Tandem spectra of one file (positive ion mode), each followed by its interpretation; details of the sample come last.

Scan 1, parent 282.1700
strong (>30%): 239.1280 [C13H19O4+ loss of C2H5N] 221.1176 [C13H17O3+ loss of C2H7NO] 125.0963 [C8H13O+] 137.0962 [C9H13O+]
medium (5-30%): 179.1067 [C11H15O2+] 197.1175 [C11H17O3+ loss of C4H7NO] 85.0285 [C4H5O2+] 95.0856 [C7H11+] 121.0647 [C8H9O+] 163.0755 [C10H11O2+] 107.0855 [C8H11+] 155.1069 [C9H15O2+] 161.0963 [C11H13O+] 203.1072 [C13H15O2+ loss of C2H9NO2]
Identity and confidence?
Ion formula C15H24NO4+; adduct and structure open. RT 369 s.

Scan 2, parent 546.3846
strong (>30%): 89.0598 [C4H9O2+] 133.0861 [C6H13O3+] 103.0754 [C5H11O2+] 147.1017 [C7H15O3+]
medium (5-30%): 182.1542 [C11H20NO+] 101.0597 [C5H9O2+] 87.0443 [C4H7O2+] 191.1280 [C9H19O4+] 161.1178 [C8H17O3+] 115.0755 [C6H11O2+] 117.0912 [C6H13O2+] 140.0685
weak (<5%): 205.1440 [C10H21O4+]
Annotation?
Ion C25H56NO11+, likely [M+NH4]+ of C25H52O11; structure open. Class: Organooxygen compounds. RT 372 s.

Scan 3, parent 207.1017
strong (>30%): 161.0963 [C11H13O+ loss of CH2O2] 207.1015 [C12H15O3+ precursor]
medium (5-30%): 119.0858 [C9H11+ loss of C3H4O3] 133.1013 [C10H13+ loss of C2H2O3] 189.0911 [C12H13O2+ loss of H2O] 147.1170 105.0700 [C8H9+] 145.1013 [C11H13+ loss of CH2O3] 189.1277 117.0699 [C9H9+ loss of C3H6O3] 149.0964 147.0806 [C10H11O+ loss of C2H4O2] 161.1326 107.0856 [C8H11+]
Annotation?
Level 3: related to the [M+H]+ ion of Terrecyclic Acid, C=C1C(=O)CC2C3CCC(C(=O)O)C12CC3(C)C, with -C3H6 (-42.0470 Da). (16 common, 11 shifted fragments) Formula C12H14O3, [M+H]+. The scaffold is a hypothesis. RT 372 s.

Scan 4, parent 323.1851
strong (>30%): 323.1841 [C18H27O5+ precursor] 235.1331 [C14H19O3+ loss of C4H8O2]
medium (5-30%): 151.0755 [C9H11O2+] 189.1278 [C13H17O+] 305.1746 [C18H25O4+ loss of H2O] 207.1384 [C13H19O2+] 250.1568 [C15H22O3+•] 175.1116 [C12H15O+] 107.0857 [C8H11+] 109.0649 [C7H9O+] 209.0796 119.0856 [C9H11+] 217.1227 [C14H17O2+] 141.0909 [C8H13O2+]
Identity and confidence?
Ion formula C18H27O5+; adduct and structure open. RT 373 s.

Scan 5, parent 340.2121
strong (>30%): 322.2014 [C18H28NO4+ loss of H2O] 304.1904 [C18H26NO3+ loss of 2 H2O]
medium (5-30%): 317.1129 131.0856 [C10H11+] 91.0555 286.1799 [C18H24NO2+ loss of 3 H2O] 117.0699 [C9H9+] 119.0856 [C9H11+] 105.0700 [C8H9+] 93.0712 340.2142 [C18H30NO5+ precursor] 79.0556 107.0505 145.1012 [C11H13+]
Best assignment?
Ion formula C18H30NO5+; adduct and structure open. RT 374 s.

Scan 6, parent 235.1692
strong (>30%): 235.1695 [C15H23O2+ precursor] 179.1068 [C11H15O2+ loss of C4H8] 217.1590 [C15H21O+ loss of H2O]
medium (5-30%): 161.0963 [C11H13O+ loss of C4H10O] 125.0598 [C7H9O2+] 135.0805 [C9H11O+] 119.0856 [C9H11+] 149.0962 [C10H13O+ loss of C5H10O] 133.1012 [C10H13+] 163.1118 [C11H15O+ loss of C4H8O] 107.0856 [C8H11+] 81.0700 [C6H9+] 137.0962 [C9H13O+ loss of C6H10O] 95.0491 [C6H7O+]
What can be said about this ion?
Ion C15H23O2+, likely [M+H]+ of C15H22O2; structure open. RT 377 s.

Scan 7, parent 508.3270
strong (>30%): 508.3278 [C28H46NO7+ precursor] 490.3173 [C28H44NO6+ loss of H2O] 110.0965 [C7H12N+]
medium (5-30%): 472.3062 [C28H42NO5+ loss of 2 H2O] 434.3267 [C26H44NO4+ loss of C2H2O3] 416.3167 [C26H42NO3+ loss of C2H4O4]
weak (<5%): 428.3167 [C27H42NO3+ loss of CH4O4] 93.0700 [C7H9+] 454.2972
Identity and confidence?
Ion formula C28H46NO7+; adduct and structure open. RT 378 s.

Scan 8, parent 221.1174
strong (>30%): 221.1174 [C13H17O3+ precursor] 137.0962 [C9H13O+ loss of C4H4O2] 121.0649 [C8H9O+] 179.1068 [C11H15O2+ loss of C2H2O] 161.0963 [C11H13O+ loss of C2H4O2] 203.1068 [C13H15O2+ loss of H2O] 163.0756 [C10H11O2+ loss of C3H6O] 85.0286 [C4H5O2+]
medium (5-30%): 95.0856 [C7H11+] 133.1013 [C10H13+ loss of C3H4O3] 135.0806 [C9H11O+ loss of C4H6O2] 175.1120 [C12H15O+ loss of CH2O2] 93.0699 [C7H9+] 119.0856 [C9H11+]
Best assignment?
Ion formula C13H17O3+; adduct and structure open. RT 378 s.

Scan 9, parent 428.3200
strong (>30%): 103.0754 [C5H11O2+] 117.0911 [C6H13O2+] 410.2284 161.1174 [C8H17O3+] 175.1330 [C9H19O3+]
medium (5-30%): 411.2968 [C20H43O8+ loss of NH3] 219.1594 [C11H23O4+] 131.0704 [C6H11O3+] 101.0599 [C5H9O2+] 115.0754 [C6H11O2+] 237.1695 [C11H25O5+] 117.0547 [C5H9O3+] 233.1755 [C12H25O4+] 101.0962 [C6H13O+]
Identity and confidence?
Ion C20H46NO8+, likely [M+NH4]+ of C20H42O8; structure open. RT 379 s.

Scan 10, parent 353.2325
strong (>30%): 353.2326 [C20H33O5+ precursor]
medium (5-30%): 335.2216 [C20H31O4+ loss of H2O] 103.0390 [C4H7O3+] 235.1328 [C14H19O3+]
weak (<5%): 113.0232 [C5H5O3+] 104.0423 109.1012 [C8H13+] 137.0962 [C9H13O+] 114.0269 174.0480 151.0757 [C9H11O2+] 317.2093 85.0285 [C4H5O2+] 173.0453 [C7H9O5+]
What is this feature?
Ion formula C20H33O5+; adduct and structure open. RT 379 s.

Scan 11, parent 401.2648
strong (>30%): 210.1490 [C12H20NO2+] 242.1753 [C13H24NO3+] 369.2391 [C19H33N2O5+ loss of CH4O]
medium (5-30%): 182.1540 [C11H20NO+] 337.2108 100.1121 [C6H14N+] 369.1430 101.0598 [C5H9O2+] 228.1601 [C12H22NO3+] 111.0442 [C6H7O2+] 115.0754 [C6H11O2+] 114.0916 [C6H12NO+] 259.2025 [C13H27N2O3+] 119.0857 [C9H11+]
Which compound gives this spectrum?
Ion C20H37N2O6+, likely [M+H]+ of C20H36N2O6; structure open. Class: Fatty Acyls. RT 380 s.
Ranked candidates for C20H36N2O6 [M+H]+: COC(=O)CCCCC(=O)NCCCCCCNC(=O)CCCCC(=O)OC: 0.24; O=C(O)CCCCCC(=O)NCCCCCCNC(=O)CCCCCC(=O)O: 0.03; none of these: 0.73

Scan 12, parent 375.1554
strong (>30%): 287.1387 [C16H19N2O3+ loss of C3H4O3] 255.1128 [C15H15N2O2+] 283.1075 [C16H15N2O3+ loss of C3H8O3] 347.1606 [C18H23N2O5+ loss of CO] 329.1494 [C18H21N2O4+ loss of CH2O2] 315.1333 [C17H19N2O4+ loss of C2H4O2]
medium (5-30%): 375.1503 227.1183 [C14H15N2O+] 357.1443 [C19H21N2O5+ loss of H2O] 213.1021 [C13H13N2O+] 241.0972 [C14H13N2O2+] 199.1234 [C13H15N2+] 200.0945 297.1231 [C17H17N2O3+ loss of C2H6O3]
Identity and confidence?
Ion C19H23N2O6+, likely [M+H]+ of C19H22N2O6; structure open. RT 380 s.
Ranked candidates for C19H22N2O6 [M+H]+: COC(=O)CCc1c(C=O)[nH]c(C=C2NC(=O)C(CCC(=O)O)=C2C)c1C (in silico): 0.08; Cc1c(C=O)[nH]c(Cc2[nH]c(C=O)c(C)c2CCC(=O)O)c1CCC(=O)O: 0.04; COC(=O)CCc1c(C=C2NC(=O)C(C)=C2CCC(=O)O)[nH]c(C=O)c1C (in silico): 0.03; COC(=O)CCC1=C(C)C(=O)NC1=Cc1[nH]c(C=O)c(C)c1CCC(=O)O (in silico): 0.03; none of these: 0.82

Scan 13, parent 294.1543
strong (>30%): 117.0547 [C5H9O3+]
medium (5-30%): 111.0441 [C6H7O2+] 161.0810 [C7H13O4+] 115.0754 [C6H11O2+] 143.0704 [C7H11O3+] 129.0546 [C6H9O3+] 135.0652 [C5H11O4+] 227.0916 [C11H15O5+ loss of CH9NO2]
weak (<5%): 187.0965 [C9H15O4+] 263.1122 [C11H19O7+ loss of CH5N] 83.0492 97.0648
What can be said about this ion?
Ion C12H24NO7+, likely [M+NH4]+ of C12H20O7; structure open. RT 383 s.

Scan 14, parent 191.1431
strong (>30%): 109.0649 [C7H9O+ loss of C6H10] 135.0805 [C9H11O+ loss of C4H8] 191.1432 [C13H19O+ precursor] 109.1013 [C8H13+ loss of C5H6O] 173.1327 [C13H17+ loss of H2O] 131.0856 [C10H11+ loss of C3H8O]
medium (5-30%): 107.0856 [C8H11+ loss of C5H8O] 133.1013 [C10H13+ loss of C3H6O] 123.0805 [C8H11O+ loss of C5H8] 121.1012 [C9H13+ loss of C4H6O] 105.0700 [C8H9+ loss of C5H10O] 149.0963 [C10H13O+ loss of C3H6] 145.1013 [C11H13+ loss of C2H6O] 95.0856 [C7H11+ loss of C6H8O]
Which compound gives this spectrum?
Ion formula C13H19O+; adduct and structure open. RT 386 s.

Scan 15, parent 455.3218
strong (>30%): 103.0754 [C5H11O2+] 89.0598 [C4H9O2+] 117.0911 [C6H13O2+] 161.1174 [C8H17O3+]
medium (5-30%): 101.0598 [C5H9O2+] 147.1018 [C7H15O3+] 447.3472 115.0754 [C6H11O2+] 219.1597 [C11H23O4+] 87.0442 [C4H7O2+] 205.1437 [C10H21O4+] 175.1332 [C9H19O3+] 419.2057
weak (<5%): 448.3485
Best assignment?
Ion C22H47O9+, likely [M+H]+ of C22H46O9; structure open. RT 386 s.
Ranked candidates for C22H46O9 [M+H]+: OCCCOCCCOCCCOCCCOCCCOCCCOCCOCCO (in silico): 0.06; CC(CO)OCC(C)OCC(C)OCC(C)OCC(C)OCC(C)OCCOCCO (in silico): 0.05; none of these: 0.89

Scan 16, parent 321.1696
strong (>30%): 321.1691 [C18H25O5+ precursor] 207.1381 [C13H19O2+] 151.0755 [C9H11O2+] 101.0234 [C4H5O3+]
medium (5-30%): 189.1274 [C13H17O+] 303.1588 [C18H23O4+ loss of H2O] 165.0912 [C10H13O2+] 123.0805 [C8H11O+] 145.1011 [C11H13+] 109.1012 [C8H13+] 243.1380 [C16H19O2+ loss of C2H6O3] 95.0856 [C7H11+] 285.1483 [C18H21O3+ loss of 2 H2O] 81.0701 [C6H9+]
Which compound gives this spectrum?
Ion formula C18H25O5+; adduct and structure open. RT 386 s.

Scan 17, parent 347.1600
strong (>30%): 301.1542 [C17H21N2O3+ loss of CH2O2] 227.1188 [C14H15N2O+] 286.1310 [C16H18N2O3+•] 152.0708 [C8H10NO2+]
medium (5-30%): 315.1323 255.1136 [C15H15N2O2+ loss of C3H8O3] 269.1279 [C16H17N2O2+ loss of C2H6O3] 212.0938 [C13H12N2O+•] 135.0804 [C9H11O+] 287.1373 151.0759 [C9H11O2+] 97.0650 [C6H9O+] 115.0755 [C6H11O2+] 254.1047 [C15H14N2O2+•]
Annotation?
Ion C18H23N2O5+, likely [M+H]+ of C18H22N2O5; structure open. RT 387 s.

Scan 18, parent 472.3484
strong (>30%): 103.0755 [C5H11O2+] 89.0598 [C4H9O2+] 161.1175 [C8H17O3+] 117.0911 [C6H13O2+]
medium (5-30%): 147.1017 [C7H15O3+] 101.0598 [C5H9O2+] 219.1596 [C11H23O4+] 205.1438 [C10H21O4+] 455.3224 [C22H47O9+ loss of NH3] 447.3488 115.0755 [C6H11O2+] 175.1331 [C9H19O3+] 104.1070 184.0735
Best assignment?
Ion C22H50NO9+, likely [M+NH4]+ of C22H46O9; structure open. RT 387 s.

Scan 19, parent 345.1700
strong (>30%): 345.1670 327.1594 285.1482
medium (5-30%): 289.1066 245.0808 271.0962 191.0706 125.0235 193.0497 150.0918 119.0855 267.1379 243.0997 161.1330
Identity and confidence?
Not annotated. RT 388 s.

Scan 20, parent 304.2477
strong (>30%): 106.0863 [C4H12NO2+] 286.2373 [C16H32NO3+ loss of H2O] 88.0758 [C4H10NO+]
medium (5-30%): 225.1852
weak (<5%): 167.0818 150.0789 139.0157
What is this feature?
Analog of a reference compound (O=C(CCCCCCCCCO)N(CCO)CCO); mass difference +28.0313, +C2H4. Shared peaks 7, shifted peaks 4. So [M+H]+ of C16H33NO4. The formula is firmer than the structure. RT 393 s.

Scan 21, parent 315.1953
strong (>30%): 315.1965 [C20H27O3+ precursor]
medium (5-30%): 255.1743 [C18H23O+ loss of C2H4O2] 259.1328 [C16H19O3+ loss of C4H8] 297.1844 [C20H25O2+ loss of H2O] 199.1117 [C14H15O+]
weak (<5%): 109.0649 [C7H9O+] 159.1170 [C12H15+] 171.1168 [C13H15+] 241.1226 [C16H17O2+ loss of C4H10O] 254.1666 [C18H22O+•] 163.0756 [C10H11O2+] 213.1276 [C15H17O+] 272.1774 [C18H24O2+•] 133.1012 [C10H13+]
Annotation?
Ion formula C20H27O3+; adduct and structure open. RT 393 s.

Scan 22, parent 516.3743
strong (>30%): 103.0754 [C5H11O2+] 89.0598 [C4H9O2+] 147.1017 [C7H15O3+]
medium (5-30%): 161.1175 [C8H17O3+] 117.0911 [C6H13O2+] 133.0860 [C6H13O3+] 101.0598 [C5H9O2+] 205.1438 [C10H21O4+] 447.3468 115.0755 [C6H11O2+] 191.1279 [C9H19O4+] 499.3488 [C24H51O10+ loss of NH3] 87.0443 [C4H7O2+] 219.1593 [C11H23O4+]
Best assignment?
Ion C24H54NO10+, likely [M+NH4]+ of C24H50O10; structure open. Class: Organooxygen compounds. RT 394 s.

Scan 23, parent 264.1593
strong (>30%): 264.1594 [C15H22NO3+ precursor] 247.1567 [C15H21NO2+•] 246.1489 [C15H20NO2+ loss of H2O] 208.0971 [C11H14NO3+ loss of C4H8]
medium (5-30%): 190.0864 [C11H12NO2+ loss of C4H10O] 232.1333 [C14H18NO2+ loss of CH4O] 228.1386 [C15H18NO+ loss of 2 H2O] 112.0394 [C5H6NO2+] 162.0915 [C10H12NO+] 148.0758 [C9H10NO+] 153.1276 [C10H17O+] 94.0288 [C5H4NO+] 97.0649 [C6H9O+] 95.0492 [C6H7O+]
Identity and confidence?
Ion formula C15H22NO3+; adduct and structure open. RT 395 s.

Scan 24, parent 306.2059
strong (>30%): 306.2059 [C18H28NO3+ precursor]
medium (5-30%): 288.1955 [C18H26NO2+ loss of H2O] 204.1385 [C13H18NO+] 289.2033 [C18H27NO2+•] 162.1279 [C11H16N+] 127.0754 [C7H11O2+]
weak (<5%): 109.0649 [C7H9O+] 81.0701 [C6H9+] 271.1931 [C18H25NO+•] 233.1411 [C14H19NO2+•] 206.1542 [C13H20NO+] 188.1433 [C13H18N+] 250.1439 [C14H20NO3+ loss of C4H8] 232.1335 [C14H18NO2+ loss of C4H10O]
Annotation?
Ion C18H28NO3+, likely [M+H]+ of C18H27NO3; structure open. RT 395 s.

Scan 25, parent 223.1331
strong (>30%): 125.0962 [C8H13O+ loss of C5H6O2] 107.0856 [C8H11+] 181.1225 [C11H17O2+ loss of C2H2O] 223.1331 [C13H19O3+ precursor]
medium (5-30%): 163.1119 [C11H15O+ loss of C2H4O2] 83.0857 [C6H11+] 139.0754 [C8H11O2+ loss of C5H8O] 121.1012 [C9H13+] 205.1226 [C13H17O2+ loss of H2O] 167.0704 [C9H11O3+ loss of C4H8] 83.0494 [C5H7O+] 165.0913 [C10H13O2+ loss of C3H6O] 145.1013 [C11H13+ loss of C2H6O3] 135.1169 [C10H15+ loss of C3H4O3]
Annotation?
Ion formula C13H19O3+; adduct and structure open. RT 396 s.

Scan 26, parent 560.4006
strong (>30%): 89.0598 [C4H9O2+] 103.0754 [C5H11O2+] 129.0911 [C7H13O2+] 147.1017 [C7H15O3+] 133.0861 [C6H13O3+]
medium (5-30%): 101.0597 [C5H9O2+] 161.1176 [C8H17O3+] 117.0910 [C6H13O2+] 87.0442 [C4H7O2+] 184.0735 [C9H12O4+•] 141.0909 [C8H13O2+] 115.0754 [C6H11O2+] 191.1282 [C9H19O4+] 205.1437 [C10H21O4+]
Annotation?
Ion C26H58NO11+, likely [M+NH4]+ of C26H54O11; structure open. RT 396 s.

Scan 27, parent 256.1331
strong (>30%): 256.1335 [C16H18NO2+ precursor] 179.1068 [C11H15O2+ loss of C5H3N] 197.1197 [C14H15N+•]
medium (5-30%): 239.1294 210.1281 [C15H16N+ loss of CH2O2] 182.0967 [C13H12N+ loss of C3H6O2] 221.1177 181.0862 184.1122 [C13H14N+ loss of C3H4O2] 161.0963 [C11H13O+ loss of C5H5NO] 195.1044 [C14H13N+•] 228.1383 [C15H18NO+ loss of CO] 196.1123 [C14H14N+ loss of C2H4O2] 158.0964 [C11H12N+ loss of C5H6O2]
Best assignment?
Ion formula C16H18NO2+; adduct and structure open. RT 397 s.

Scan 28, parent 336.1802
strong (>30%): 336.1827 [C18H26NO5+ precursor] 319.1792 [C18H25NO4+•] 318.1713 [C18H24NO4+ loss of H2O] 190.0861 [C11H12NO2+]
medium (5-30%): 228.1382 [C15H18NO+] 191.0704 [C11H11O3+] 262.1074 [C14H16NO4+ loss of C4H10O] 162.0907 [C10H12NO+] 300.1586 [C18H22NO3+ loss of 2 H2O] 246.1494 [C15H20NO2+ loss of C3H6O3] 219.0890 [C12H13NO3+•] 205.1224 [C13H17O2+] 229.1226 [C15H17O2+] 167.0704 [C9H11O3+]
What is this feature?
Best ion formula, uncertain: C18H26NO5+. RT 397 s.

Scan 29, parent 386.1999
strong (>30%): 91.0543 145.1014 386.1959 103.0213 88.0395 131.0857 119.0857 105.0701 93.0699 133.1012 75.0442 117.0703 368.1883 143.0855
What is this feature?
No confident match or formula. RT 399 s.

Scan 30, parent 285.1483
strong (>30%): 225.1282 [C16H17O+ loss of C2H4O2] 243.1382 [C16H19O2+ loss of C2H2O] 207.1175 [C16H15+ loss of C2H6O3]
medium (5-30%): 201.1277 [C14H17O+ loss of C4H4O2] 285.1463 [C18H21O3+ precursor] 183.1171 [C14H15+] 210.1045 [C15H14O+•] 197.1539 187.0753 [C12H11O2+ loss of C6H10O] 181.1011 [C14H13+] 199.1118 [C14H15O+ loss of C4H6O2] 159.0809 [C11H11O+] 107.0856 [C8H11+] 267.1369
What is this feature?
Ion formula C18H21O3+; adduct and structure open. RT 403 s.

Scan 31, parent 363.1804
strong (>30%): 225.1277 [C16H17O+] 363.1786 [C20H27O6+ precursor] 243.1380 [C16H19O2+] 207.1172 285.1483 [C18H21O3+ loss of C2H6O3]
medium (5-30%): 201.1275 [C14H17O+] 275.1621 345.1694 [C20H25O5+ loss of H2O] 267.1376 [C18H19O2+ loss of C2H8O4] 183.1165 [C14H15+] 181.1012 [C14H13+] 187.0754 [C12H11O2+] 210.1044 [C15H14O+•] 303.1595 [C18H23O4+ loss of C2H4O2]
What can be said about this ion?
Ion C20H27O6+, likely [M+H]+ of C20H26O6; structure open. RT 403 s.
Ranked candidates for C20H26O6 [M+H]+: CC(=O)OCC1(C)C(OC(C)=O)C2=C(C)C3(CC3)C(C)(O)C(=O)C23CC31: 0.07; CC(=O)OCC1(C)C(C)=C2C(=O)C(C)(O)C3(CC3)C(C)=C2C1OC(C)=O: 0.05; none of these: 0.88

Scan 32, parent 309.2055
strong (>30%): 309.2054 [C18H29O4+ precursor] 151.0756 [C9H11O2+] 207.1381 [C13H19O2+] 291.1949 [C18H27O3+ loss of H2O] 177.0914 [C11H13O2+]
medium (5-30%): 189.1278 [C13H17O+] 235.1332 [C14H19O3+ loss of C4H10O] 233.1540 [C15H21O2+ loss of C3H8O2] 215.1429 [C15H19O+ loss of C3H10O3] 149.0963 [C10H13O+] 273.1847 [C18H25O2+ loss of 2 H2O] 123.0806 [C8H11O+] 249.1096 217.1228
Best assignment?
Best ion formula, uncertain: C18H29O4+. This ion alone may not settle the call. RT 405 s.

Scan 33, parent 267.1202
strong (>30%): 267.1203 [C12H20NaO5+ precursor] 185.1174 [C10H17O3+ loss of C2H3NaO2] 143.1068 [C8H15O2+]
medium (5-30%): 207.0997 [C10H16NaO3+ loss of C2H4O2] 125.0962 [C8H13O+] 109.1013 [C8H13+] 249.1487 107.0856 [C8H11+] 83.0857 [C6H11+] 193.0862 [C11H13O3+ loss of CH7NaO2] 151.0755 [C9H11O2+] 189.1277
weak (<5%): 231.1383 147.0804 [C10H11O+]
Which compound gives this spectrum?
Ion C12H20NaO5+, likely [M+Na]+ of C12H20O5; structure open. RT 407 s.

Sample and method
Species: Pseudo-nitzschia hasleana
Acquired on: Q-Exactive
Preparation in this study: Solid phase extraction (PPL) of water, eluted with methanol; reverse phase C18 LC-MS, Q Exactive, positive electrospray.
Material: culture dissolved organic matter
Extract: unfiltered
Project: Pseudonitzschia Metabolomes
Repository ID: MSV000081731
